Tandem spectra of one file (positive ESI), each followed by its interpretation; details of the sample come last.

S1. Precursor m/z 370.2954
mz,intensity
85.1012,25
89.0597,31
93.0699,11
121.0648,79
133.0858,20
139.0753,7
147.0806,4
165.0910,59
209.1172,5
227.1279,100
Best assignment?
Ion C21H40NO4+, likely [M+NH4]+ of C21H36O4; structure open. Class: Phenol ethers. (p = 0.99). RT = 10.7 min.
Ranked candidates for C21H36O4 [M+NH4]+: CCCCCCC(C)(C)c1ccc(OCCOCCOCCO)cc1: 29% | none of these: 71%

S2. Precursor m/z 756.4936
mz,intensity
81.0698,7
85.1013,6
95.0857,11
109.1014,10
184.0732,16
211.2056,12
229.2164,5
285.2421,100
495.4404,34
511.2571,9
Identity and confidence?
[M+NH4]+ of SQDG 14:0_14:0, C37H70O12S (rule-based lipid annotation). RT = 10.8 min

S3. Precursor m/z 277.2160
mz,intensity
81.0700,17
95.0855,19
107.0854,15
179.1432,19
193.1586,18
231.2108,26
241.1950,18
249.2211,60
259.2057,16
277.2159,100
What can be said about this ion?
Composition C18H29O2+; not identified further. (p = 1.00). RT = 10.8 min

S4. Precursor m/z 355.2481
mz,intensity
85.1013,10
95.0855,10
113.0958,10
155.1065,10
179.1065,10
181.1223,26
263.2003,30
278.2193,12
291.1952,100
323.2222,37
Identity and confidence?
Ion C20H35O5+, likely [M+H]+ of C20H34O5; structure open. (p = 0.94). RT = 10.8 min

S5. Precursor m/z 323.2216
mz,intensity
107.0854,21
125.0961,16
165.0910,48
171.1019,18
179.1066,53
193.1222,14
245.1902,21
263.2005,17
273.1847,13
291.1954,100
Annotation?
Composition C19H31O4+; not identified further. (p = 1.00). RT = 10.8 min

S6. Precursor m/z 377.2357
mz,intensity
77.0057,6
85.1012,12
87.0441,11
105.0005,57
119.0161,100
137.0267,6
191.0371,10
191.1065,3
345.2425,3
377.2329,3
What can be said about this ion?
Fragment formulas: 119.0161 C4H7O2S+, 105.0005 C3H5O2S+. Ion C19H37O5S+, likely [M+H]+ of C19H36O5S; structure open. Class: Carboxylic acids and derivatives. (p = 0.92). RT = 10.8 min

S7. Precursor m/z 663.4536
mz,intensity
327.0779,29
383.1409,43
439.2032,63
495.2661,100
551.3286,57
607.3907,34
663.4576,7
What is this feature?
Level 2: Tris(2,4-di-tert-butylphenyl)phosphate | C42H63O4P | [M+H]+ | CC(C)(C)c1ccc(OP(=O)(Oc2ccc(C(C)(C)C)cc2C(C)(C)C)Oc2ccc(C(C)(C)C)cc2C(C)(C)C)c(C(C)(C)C)c1. RT = 10.8 min

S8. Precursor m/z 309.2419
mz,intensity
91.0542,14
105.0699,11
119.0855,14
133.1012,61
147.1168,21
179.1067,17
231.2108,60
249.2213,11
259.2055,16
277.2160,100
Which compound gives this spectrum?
Fragments: 277.2160 C18H29O2+, 231.2108 C17H27+, 133.1012 C10H13+. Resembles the [M+H]+ spectrum of Methyl jasmonate (CCC=CCC1C(=O)CCC1CC(=O)OC, m/z 225.1485); the precursor differs by +C6H12. Formula C19H32O3, [M+H]+. The formula is firmer than the structure. RT = 10.8 min

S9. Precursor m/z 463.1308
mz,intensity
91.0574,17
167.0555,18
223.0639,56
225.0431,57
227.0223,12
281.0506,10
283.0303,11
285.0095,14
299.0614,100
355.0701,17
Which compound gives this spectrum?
Level 2: C23H25F3N2O5S | [M+H-2H2O]+ | CC1CN(c2ccc(OC(F)(F)F)cc2)CC(C)N1S(=O)(=O)c1cccc2c1CC(C(=O)O)C2. RT = 10.9 min

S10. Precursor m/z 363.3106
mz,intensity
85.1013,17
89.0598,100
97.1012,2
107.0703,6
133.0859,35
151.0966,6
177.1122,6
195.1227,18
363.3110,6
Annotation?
Composition C20H43O5+; not identified further. (p = 1.00). RT = 10.9 min

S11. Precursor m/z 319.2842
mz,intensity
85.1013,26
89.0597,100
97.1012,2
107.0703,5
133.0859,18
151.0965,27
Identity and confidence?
Level 3: C18H38O4 | [M+H]+ | Triethylene Glycol Monododecyl Ether or isomer | CCCCCCCCCCCCOCCOCCOCCO The spectrum does not place double bonds or branches. RT = 10.9 min

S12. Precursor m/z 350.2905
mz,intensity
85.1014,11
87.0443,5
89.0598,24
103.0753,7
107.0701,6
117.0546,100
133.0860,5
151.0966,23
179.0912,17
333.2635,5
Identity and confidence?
Ion C18H40NO5+, likely [M+NH4]+ of C18H36O5; structure open. (p = 0.96). RT = 11.0 min.
Ranked candidates for C18H36O5 [M+NH4]+: CCCCCCCCCCCOCCOCCOCC(=O)OC (in silico): 8% | CCCCCCCCCCCOCCOCCOCCOC=O (in silico): 4% | none of these: 88%

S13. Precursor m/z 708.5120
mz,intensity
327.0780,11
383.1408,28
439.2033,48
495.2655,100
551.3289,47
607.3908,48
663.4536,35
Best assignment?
No annotation. RT = 11.0 min

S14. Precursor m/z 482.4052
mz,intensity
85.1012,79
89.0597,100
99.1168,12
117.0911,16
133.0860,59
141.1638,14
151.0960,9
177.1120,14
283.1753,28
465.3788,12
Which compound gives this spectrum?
Ion C25H56NO7+, likely [M+NH4]+ of C25H52O7; structure open. (p = 0.94). RT = 11.0 min.
Ranked candidates for C25H52O7 [M+NH4]+: CCCCCCCCCCCCCOCCOCCOCCOCCOCCOCCO: 30% | CC(C)CCCCCCCCCCOCCOCCOCCOCCOCCOCCO: 9% | none of these: 61%

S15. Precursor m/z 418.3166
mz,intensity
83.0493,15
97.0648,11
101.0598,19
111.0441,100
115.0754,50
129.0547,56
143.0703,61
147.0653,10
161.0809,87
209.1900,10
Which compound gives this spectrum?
Ion C22H44NO6+, likely [M+NH4]+ of C22H40O6; structure open. Class: Fatty Acyls. (p = 1.00). RT = 11.1 min

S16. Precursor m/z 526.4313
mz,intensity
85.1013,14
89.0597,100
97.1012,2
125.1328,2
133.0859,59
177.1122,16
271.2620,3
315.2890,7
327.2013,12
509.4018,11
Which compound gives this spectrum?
Ion C27H60NO8+, likely [M+NH4]+ of C27H56O8; structure open. (p = 0.96). RT = 11.1 min.
Ranked candidates for C27H56O8 [M+NH4]+: CCCCCCCCCCCCCOCCOCCOCCOCCOCCOCCOCCO: 19% | CCCCCCCCCCCC(C)OCCOCCOCCOCCOCCOCCOCCO (in silico): 10% | none of these: 71%

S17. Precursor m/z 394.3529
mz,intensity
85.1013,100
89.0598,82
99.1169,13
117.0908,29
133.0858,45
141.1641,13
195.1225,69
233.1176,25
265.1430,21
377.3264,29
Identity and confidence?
Ion C21H48NO5+, likely [M+NH4]+ of C21H44O5; structure open. Class: Organooxygen compounds. (p = 0.93). RT = 11.1 min.
Ranked candidates for C21H44O5 [M+NH4]+: 2-[2-[2-(2-tridecoxyethoxy)ethoxy]ethoxy]ethanol, CCCCCCCCCCCCCOCCOCCOCCOCCO: 27% | CCCCCCCCCCCCOCCCOCCOCCOCCO (in silico): 4% | none of these: 69%

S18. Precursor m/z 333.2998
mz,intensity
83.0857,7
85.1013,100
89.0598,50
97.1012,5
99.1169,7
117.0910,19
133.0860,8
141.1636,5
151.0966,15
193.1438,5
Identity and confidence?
Composition C19H41O4+; not identified further. (p = 0.99). RT = 11.1 min

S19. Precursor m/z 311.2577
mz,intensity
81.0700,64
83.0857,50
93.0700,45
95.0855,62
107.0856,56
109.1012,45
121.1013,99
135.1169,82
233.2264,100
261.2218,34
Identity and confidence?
Fragment formulas: 233.2264 C17H29+, 135.1169 C10H15+, 121.1013 C9H13+, 107.0856 C8H11+, 95.0855 C7H11+, 81.0700 C6H9+. Composition C19H35O3+; not identified further. (p = 1.00). RT = 11.1 min

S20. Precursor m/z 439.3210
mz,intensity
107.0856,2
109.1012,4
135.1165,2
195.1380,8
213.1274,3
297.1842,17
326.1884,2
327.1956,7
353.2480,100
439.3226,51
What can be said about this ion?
Fragments: 353.2480 C24H33O2+, 297.1842 C20H25O2+, 195.1380 C12H19O2+. Composition C29H43O3+; not identified further. (p = 0.97). RT = 11.2 min

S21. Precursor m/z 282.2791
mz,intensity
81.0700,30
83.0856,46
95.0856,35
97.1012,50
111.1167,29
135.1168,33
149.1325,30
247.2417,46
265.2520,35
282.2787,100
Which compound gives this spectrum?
Composition C18H36NO+; not identified further. Class: Fatty Acyls. (p = 1.00). RT = 11.2 min

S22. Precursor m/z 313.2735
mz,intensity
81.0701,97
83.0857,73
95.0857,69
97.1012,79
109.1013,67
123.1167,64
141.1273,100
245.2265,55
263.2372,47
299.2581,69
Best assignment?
Composition C19H37O3+; not identified further. (p = 0.99). RT = 11.2 min

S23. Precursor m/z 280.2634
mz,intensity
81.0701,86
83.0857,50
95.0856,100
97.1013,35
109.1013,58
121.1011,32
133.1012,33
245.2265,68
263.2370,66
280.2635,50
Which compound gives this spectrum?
Composition C18H34NO+; not identified further. Class: Fatty Acyls. (p = 0.99). RT = 11.3 min

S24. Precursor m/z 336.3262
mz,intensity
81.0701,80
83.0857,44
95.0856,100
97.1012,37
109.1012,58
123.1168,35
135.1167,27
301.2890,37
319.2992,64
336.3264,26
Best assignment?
Ion C22H42NO+, likely [M+H]+ of C22H41NO; structure open. (p = 0.95). RT = 11.3 min

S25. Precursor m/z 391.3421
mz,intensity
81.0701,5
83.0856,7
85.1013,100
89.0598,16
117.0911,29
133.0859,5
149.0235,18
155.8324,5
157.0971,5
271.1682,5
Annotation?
Ion C22H47O5+, likely [M+H]+ of C22H46O5; structure open. (p = 0.95). RT = 11.3 min.
Ranked candidates for C22H46O5 [M+H]+: CCCCCCCCCCOCC(C)OCC(C)OCC(C)OCC(C)O: 30% | 2-[2-[2-(2-tetradecoxyethoxy)ethoxy]ethoxy]ethanol, CCCCCCCCCCCCCCOCCOCCOCCOCCO: 18% | 2-[2-[2-(2-decoxypropoxy)propoxy]propoxy]propan-1-ol, CCCCCCCCCCOC(C)COC(C)COC(C)COC(C)CO: 7% | 1-[2-[2-[2-(2-butoxyethoxy)ethoxy]ethoxy]ethoxy]decane, CCCCCCCCCCOCCOCCOCCOCCOCCCC: 5% | none of these: 40%

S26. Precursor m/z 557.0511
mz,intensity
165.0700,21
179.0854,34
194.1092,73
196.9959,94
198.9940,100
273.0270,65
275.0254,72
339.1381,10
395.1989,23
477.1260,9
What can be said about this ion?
No confident match or formula. RT = 11.3 min

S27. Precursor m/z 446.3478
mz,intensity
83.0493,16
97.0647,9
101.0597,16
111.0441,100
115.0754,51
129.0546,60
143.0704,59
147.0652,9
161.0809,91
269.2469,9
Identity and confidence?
Ion C24H48NO6+, likely [M+NH4]+ of C24H44O6; structure open. (p = 0.99). RT = 11.4 min

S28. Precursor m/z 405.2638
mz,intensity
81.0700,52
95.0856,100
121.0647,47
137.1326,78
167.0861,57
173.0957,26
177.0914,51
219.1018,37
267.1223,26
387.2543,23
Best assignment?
Assigned ions: 167.0861 C13H11+, 137.1326 C10H17+, 95.0856 C7H11+. Composition C24H37O5+; not identified further. (p = 0.99). RT = 11.4 min

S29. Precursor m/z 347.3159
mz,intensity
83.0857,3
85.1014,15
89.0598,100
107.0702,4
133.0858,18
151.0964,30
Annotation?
Fragment formulas: 151.0964 C6H15O4+, 85.1014 C6H13+. Composition C20H43O4+; not identified further. (p = 1.00). RT = 11.4 min

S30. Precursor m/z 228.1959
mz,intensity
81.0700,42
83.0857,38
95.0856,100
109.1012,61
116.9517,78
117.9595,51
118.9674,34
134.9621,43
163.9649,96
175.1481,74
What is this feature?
Assigned ions: 175.1481 C13H19+, 109.1012 C8H13+, 95.0856 C7H11+. Composition C13H26NO2+; not identified further. (p = 0.99). RT = 11.4 min

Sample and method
Source given for the study: environmental samples
Mass spectrometer: Q Exactive
Preparation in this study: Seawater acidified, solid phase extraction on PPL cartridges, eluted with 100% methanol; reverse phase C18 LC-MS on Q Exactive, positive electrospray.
Extract: solid phase extraction (PPL), methanol
Material: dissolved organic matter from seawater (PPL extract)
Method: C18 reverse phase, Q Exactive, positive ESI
Title: Lab ETNP 2017 and 2018
MassIVE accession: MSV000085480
